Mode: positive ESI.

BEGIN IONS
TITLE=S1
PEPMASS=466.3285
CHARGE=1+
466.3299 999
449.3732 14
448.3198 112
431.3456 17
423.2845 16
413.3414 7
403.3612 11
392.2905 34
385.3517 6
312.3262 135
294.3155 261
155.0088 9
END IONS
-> Ion C23H49NO6P+, likely [M+H]+ of C23H48NO6P; structure open. Likely class: Glycerophospholipids. Confidence 0.98. It comes off at 2.9 min.
Peak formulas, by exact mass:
  466.3299 precursor
  448.3198 C23H47NO5P+ (H2O lost)
  423.2845 C21H44O6P+ (C2H5N lost)
  392.2905 C20H43NO4P+ (C3H6O2 lost)
  312.3262 C20H42NO+
  294.3155 C20H40N+

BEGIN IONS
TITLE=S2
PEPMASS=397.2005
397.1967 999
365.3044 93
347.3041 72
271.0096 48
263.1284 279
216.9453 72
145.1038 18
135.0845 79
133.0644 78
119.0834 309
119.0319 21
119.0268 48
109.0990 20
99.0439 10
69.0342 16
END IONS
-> Unassigned. It comes off at 3.1 min.

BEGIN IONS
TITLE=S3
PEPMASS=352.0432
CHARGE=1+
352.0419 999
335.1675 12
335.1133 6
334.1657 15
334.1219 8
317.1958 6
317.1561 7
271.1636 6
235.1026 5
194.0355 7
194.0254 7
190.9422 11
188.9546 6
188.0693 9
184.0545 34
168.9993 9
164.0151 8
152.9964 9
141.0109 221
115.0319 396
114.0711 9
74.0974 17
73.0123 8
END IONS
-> C14H13N3O4S2, seen as [M+H]+. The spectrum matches Meloxicam, Cc1cnc(NC(=O)C2=C(O)c3ccccc3S(=O)(=O)N2C)s1 (MSI level 2). Alternative with the same formula: Cc1cnc(NC(=O)C2C(=O)c3ccccc3S(=O)(=O)N2C)s1. Class: Organoheterocyclic compounds / Benzothiazines. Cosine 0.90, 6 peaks. It comes off at 0.4 min.
Peak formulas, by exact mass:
  352.0419 precursor
  194.0254 C9H8NO2S+
  184.0545 C7H10N3OS+
  164.0151 C8H6NOS+
  152.9964 C2H5N2O4S+
  141.0109 C5H5N2OS+
  115.0319 C4H7N2S+

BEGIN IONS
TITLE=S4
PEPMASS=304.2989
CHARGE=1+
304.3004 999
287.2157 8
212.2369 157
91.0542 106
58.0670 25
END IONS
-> Ion formula C21H38N+; adduct and structure open. Likely class: Benzene and substituted derivatives. Confidence 0.92. It comes off at 1.0 min.
Peak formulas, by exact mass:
  304.3004 precursor
  212.2369 C14H30N+ (C7H8 lost)
  91.0542 C7H7+

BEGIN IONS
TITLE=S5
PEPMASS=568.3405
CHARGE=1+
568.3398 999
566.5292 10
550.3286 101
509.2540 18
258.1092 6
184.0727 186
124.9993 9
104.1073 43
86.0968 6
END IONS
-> lysophosphatidylcholine; LPC 22:6; C30H50NO7P; [M+H]+. It comes off at 1.3 min.
Peak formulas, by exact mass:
  568.3398 precursor
  550.3286 C30H49NO6P+ (H2O lost)
  184.0727 C5H15NO4P+
  124.9993 C2H6O4P+
  104.1073 C5H14NO+

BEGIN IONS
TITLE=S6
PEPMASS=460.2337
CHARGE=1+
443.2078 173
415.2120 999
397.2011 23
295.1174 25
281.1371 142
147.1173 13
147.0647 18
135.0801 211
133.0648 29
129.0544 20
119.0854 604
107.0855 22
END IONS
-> Ion C25H34NO7+, likely [M+NH4]+ of C25H30O7; structure open. Confidence 0.94. It comes off at 0.8 min.
Peak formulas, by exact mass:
  443.2078 C25H31O7+ (NH3 lost)
  415.2120 C24H31O6+ (CH3NO lost)
  281.1371 C15H21O5+
  135.0801 C9H11O+
  119.0854 C9H11+

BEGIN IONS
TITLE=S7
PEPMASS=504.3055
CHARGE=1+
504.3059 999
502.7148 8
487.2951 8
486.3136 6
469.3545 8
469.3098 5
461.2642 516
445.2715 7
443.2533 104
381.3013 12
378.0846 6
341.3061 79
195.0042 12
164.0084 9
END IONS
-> Lipid LPE 18:0 (C23H48NO7P, [M+Na]+), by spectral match. Branching and the place of the chain on the backbone are not determined. (lysophosphatidylethanolamine). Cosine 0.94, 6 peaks. It comes off at 2.6 min.
Peak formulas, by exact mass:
  504.3059 precursor
  461.2642 C21H43NaO7P+ (C2H5N lost)
  443.2533 C21H41NaO6P+ (C2H7NO lost)
  341.3061 C21H41O3+
  164.0084 C2H8NNaO4P+

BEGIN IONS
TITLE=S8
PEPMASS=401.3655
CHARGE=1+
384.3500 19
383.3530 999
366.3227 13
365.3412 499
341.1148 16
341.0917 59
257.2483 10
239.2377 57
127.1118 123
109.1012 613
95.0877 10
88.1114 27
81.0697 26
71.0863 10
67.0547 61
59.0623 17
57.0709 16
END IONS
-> Ion C24H49O4+, likely [M+H]+ of C24H48O4; structure open. Confidence 1.00. It comes off at 3.6 min.
Peak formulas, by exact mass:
  383.3530 C24H47O3+ (H2O lost)
  365.3412 C24H45O2+ (2 H2O lost)
  239.2377 C16H31O+
  127.1118 C8H15O+
  109.1012 C8H13+
  67.0547 C5H7+

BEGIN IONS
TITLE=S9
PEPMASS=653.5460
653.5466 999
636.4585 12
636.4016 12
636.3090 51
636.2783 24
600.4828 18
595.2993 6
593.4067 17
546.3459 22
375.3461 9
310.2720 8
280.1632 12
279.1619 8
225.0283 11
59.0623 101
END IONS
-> No confident match or formula. It comes off at 3.0 min.

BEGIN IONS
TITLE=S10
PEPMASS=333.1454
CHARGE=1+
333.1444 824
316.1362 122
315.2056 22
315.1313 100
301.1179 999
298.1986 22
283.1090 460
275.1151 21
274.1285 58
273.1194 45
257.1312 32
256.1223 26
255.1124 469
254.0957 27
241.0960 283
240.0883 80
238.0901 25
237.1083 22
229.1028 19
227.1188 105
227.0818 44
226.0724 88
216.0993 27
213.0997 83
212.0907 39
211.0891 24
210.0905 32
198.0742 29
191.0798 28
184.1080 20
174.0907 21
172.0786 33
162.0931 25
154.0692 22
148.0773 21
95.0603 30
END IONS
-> Ion formula C17H21N2O5+; adduct and structure open. Confidence 0.96. It comes off at 0.4 min.
Peak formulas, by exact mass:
  333.1444 precursor
  315.1313 C17H19N2O4+ (H2O lost)
  301.1179 C16H17N2O4+ (CH4O lost)
  283.1090 C16H15N2O3+ (CH6O2 lost)
  255.1124 C15H15N2O2+ (C2H6O3 lost)
  241.0960 C14H13N2O2+ (C3H8O3 lost)
  227.1188 C14H15N2O+
  227.0818 C13H11N2O2+
  226.0724 C10H12NO5+

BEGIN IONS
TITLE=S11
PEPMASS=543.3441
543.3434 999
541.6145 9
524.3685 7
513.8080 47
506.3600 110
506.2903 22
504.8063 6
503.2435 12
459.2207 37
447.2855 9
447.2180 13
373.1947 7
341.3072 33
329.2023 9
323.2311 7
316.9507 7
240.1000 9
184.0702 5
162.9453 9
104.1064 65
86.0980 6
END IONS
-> Not annotated. It comes off at 2.5 min.

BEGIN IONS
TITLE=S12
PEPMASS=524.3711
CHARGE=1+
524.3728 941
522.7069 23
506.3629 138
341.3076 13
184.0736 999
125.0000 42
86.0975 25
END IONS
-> Ion formula C26H55NO7P+; adduct and structure open. Likely class: Glycerophospholipids. Confidence 1.00. It comes off at 2.3 min.
Peak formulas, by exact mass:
  524.3728 precursor
  506.3629 C26H53NO6P+ (H2O lost)
  184.0736 C5H15NO4P+
  125.0000 C2H6O4P+

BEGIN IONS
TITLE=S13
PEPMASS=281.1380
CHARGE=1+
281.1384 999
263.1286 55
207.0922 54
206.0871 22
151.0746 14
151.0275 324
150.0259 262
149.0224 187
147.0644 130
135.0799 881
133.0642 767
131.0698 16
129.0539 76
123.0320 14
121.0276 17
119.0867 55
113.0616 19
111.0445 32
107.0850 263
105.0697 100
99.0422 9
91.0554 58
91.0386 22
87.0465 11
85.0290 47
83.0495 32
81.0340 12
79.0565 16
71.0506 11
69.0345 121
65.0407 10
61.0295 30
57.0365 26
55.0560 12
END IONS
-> Ion formula C15H21O5+; adduct and structure open. Confidence 0.99. It comes off at 0.8 min.
Peak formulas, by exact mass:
  281.1384 precursor
  263.1286 C15H19O4+ (H2O lost)
  149.0224 C8H5O3+
  147.0644 C6H11O4+
  135.0799 C9H11O+
  133.0642 C9H9O+
  129.0539 C6H9O3+
  107.0850 C8H11+
  105.0697 C8H9+
  85.0290 C4H5O2+
  69.0345 C4H5O+

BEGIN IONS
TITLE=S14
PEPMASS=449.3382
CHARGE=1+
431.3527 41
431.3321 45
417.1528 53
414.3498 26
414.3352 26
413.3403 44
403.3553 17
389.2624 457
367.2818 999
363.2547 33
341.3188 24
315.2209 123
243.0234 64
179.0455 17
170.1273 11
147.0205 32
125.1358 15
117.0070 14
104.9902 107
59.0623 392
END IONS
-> Ion formula C26H45N2O4+; adduct and structure open. This ion alone may not settle the call. Confidence 0.95. It comes off at 3.1 min.
Peak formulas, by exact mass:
  367.2818 C22H39O4+ (C4H6N2 lost)
  315.2209 C20H29NO2+•

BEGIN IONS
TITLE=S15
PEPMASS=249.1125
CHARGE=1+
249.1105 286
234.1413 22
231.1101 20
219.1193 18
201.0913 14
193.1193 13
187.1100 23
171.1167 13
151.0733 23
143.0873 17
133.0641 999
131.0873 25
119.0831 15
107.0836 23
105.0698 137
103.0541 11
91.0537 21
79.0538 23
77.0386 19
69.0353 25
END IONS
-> Ion formula C14H17O4+; adduct and structure open. Confidence 1.00. It comes off at 1.3 min.
Peak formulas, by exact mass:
  249.1105 precursor
  133.0641 C9H9O+
  105.0698 C8H9+

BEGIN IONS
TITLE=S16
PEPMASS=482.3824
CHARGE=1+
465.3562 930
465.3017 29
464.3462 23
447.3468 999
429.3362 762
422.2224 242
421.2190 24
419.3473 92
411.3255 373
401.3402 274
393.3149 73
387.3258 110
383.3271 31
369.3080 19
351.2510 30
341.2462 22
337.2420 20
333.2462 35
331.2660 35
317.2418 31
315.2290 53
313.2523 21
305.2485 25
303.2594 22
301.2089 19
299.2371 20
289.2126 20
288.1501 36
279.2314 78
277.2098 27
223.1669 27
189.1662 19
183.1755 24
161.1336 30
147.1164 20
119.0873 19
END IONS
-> Level 3: related to the [M+NH4]+ ion of cholestan-6-oxo-3,5-diol (LMST01010126), CC(C)CCCC(C)C1CCC2C3CC(=O)C4(O)CC(O)CCC4(C)C3CCC12C, with +CH2O2 (+46.0055 Da). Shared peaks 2, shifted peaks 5. Ion C28H52NO5+, neutral C28H48O5. The scaffold is a hypothesis. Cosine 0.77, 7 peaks. It comes off at 0.8 min.
Peak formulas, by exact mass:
  465.3562 C28H49O5+ (NH3 lost)
  447.3468 C28H47O4+ (H2O + NH3 lost)
  429.3362 C28H45O3+ (2 H2O + NH3 lost)
  411.3255 C28H43O2+ (H9NO3 lost)
  401.3402 C27H45O2+ (CH7NO3 lost)

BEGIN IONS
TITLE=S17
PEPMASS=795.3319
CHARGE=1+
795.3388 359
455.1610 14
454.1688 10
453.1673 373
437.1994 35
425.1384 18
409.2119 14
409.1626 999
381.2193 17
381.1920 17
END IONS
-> Ion formula C44H52NaO12+; adduct and structure open. Confidence 0.96. It comes off at 0.6 min.

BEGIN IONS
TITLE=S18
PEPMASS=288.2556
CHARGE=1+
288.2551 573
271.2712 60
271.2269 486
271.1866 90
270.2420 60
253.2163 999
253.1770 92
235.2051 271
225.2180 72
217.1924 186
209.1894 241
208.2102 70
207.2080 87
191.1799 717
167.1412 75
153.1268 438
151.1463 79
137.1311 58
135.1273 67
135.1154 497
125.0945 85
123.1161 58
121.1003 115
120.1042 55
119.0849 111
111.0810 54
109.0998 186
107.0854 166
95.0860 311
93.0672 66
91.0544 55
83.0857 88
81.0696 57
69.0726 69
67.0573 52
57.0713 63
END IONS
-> Ion formula C16H34NO3+; adduct and structure open. Confidence 0.95. It comes off at 0.8 min.
Peak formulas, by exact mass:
  288.2551 precursor
  271.2269 C16H31O3+ (NH3 lost)
  270.2420 C16H32NO2+ (H2O lost)
  253.2163 C16H29O2+ (H2O + NH3 lost)
  235.2051 C16H27O+ (2 H2O + NH3 lost)
  209.1894 C14H25O+ (C2H9NO2 lost)
  191.1799 C14H23+ (C2H11NO3 lost)
  153.1268 C10H17O+
  123.1161 C9H15+
  121.1003 C9H13+
  119.0849 C9H11+
  111.0810 C7H11O+
  107.0854 C8H11+
  95.0860 C7H11+
  91.0544 C7H7+
  83.0857 C6H11+
  81.0696 C6H9+

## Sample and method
Study design: Serum from people with fatty liver disease (NAFLD/NASH) was collected at baseline and after 1 and 12 months of subcutaneous leptin treatment. The study asks how the serum metabolome changes during leptin administration.
Method: positive mode QTOF
Run type: pooled QC
Data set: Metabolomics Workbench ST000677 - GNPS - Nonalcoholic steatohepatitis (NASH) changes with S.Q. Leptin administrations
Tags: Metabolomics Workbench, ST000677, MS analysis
